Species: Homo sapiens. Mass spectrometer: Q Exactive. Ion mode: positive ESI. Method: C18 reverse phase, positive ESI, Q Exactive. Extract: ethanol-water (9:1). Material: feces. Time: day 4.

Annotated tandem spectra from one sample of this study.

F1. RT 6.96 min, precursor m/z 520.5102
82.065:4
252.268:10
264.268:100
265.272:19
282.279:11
Lipid: Cer 18:1;O2/16:0 (C34H67NO3, [M+H-H2O]+).
Assigned peaks: 282.279 C18H36NO+; 264.268 C18H34N+; 252.268 C17H34N+; 82.065 C5H8N+

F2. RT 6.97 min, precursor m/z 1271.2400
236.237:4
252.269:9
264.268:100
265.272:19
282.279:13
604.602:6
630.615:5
Not annotated.

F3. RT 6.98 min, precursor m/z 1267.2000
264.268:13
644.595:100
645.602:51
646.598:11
Unassigned.

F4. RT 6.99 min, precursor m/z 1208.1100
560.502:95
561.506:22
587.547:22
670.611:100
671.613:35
Unassigned.

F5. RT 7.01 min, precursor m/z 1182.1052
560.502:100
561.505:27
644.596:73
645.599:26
Unassigned.

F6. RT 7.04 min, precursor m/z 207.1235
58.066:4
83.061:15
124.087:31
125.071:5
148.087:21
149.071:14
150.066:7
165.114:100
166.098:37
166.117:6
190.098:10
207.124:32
Composition C10H15N4O+; not identified further. Estimated probability 0.92.
Assigned peaks: 207.124 precursor; 190.098 C10H12N3O+; 166.098 C8H12N3O+; 165.114 C8H13N4+; 150.066 C7H8N3O+; 149.071 C8H9N2O+; 148.087 C8H10N3+; 125.071 C6H9N2O+; 124.087 C6H10N3+; 83.061 C4H7N2+; 58.066 C3H8N+

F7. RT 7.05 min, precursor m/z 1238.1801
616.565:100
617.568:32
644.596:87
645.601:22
Not annotated.

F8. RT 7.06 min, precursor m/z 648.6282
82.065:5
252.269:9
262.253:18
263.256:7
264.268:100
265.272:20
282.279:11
[M+H]+ of Cer 18:1;O2/24:1, C42H81NO3 (rule-based lipid annotation).
Assigned peaks: 282.279 C18H36NO+; 264.268 C18H34N+; 262.253 C18H32N+; 252.269 C17H34N+; 82.065 C5H8N+
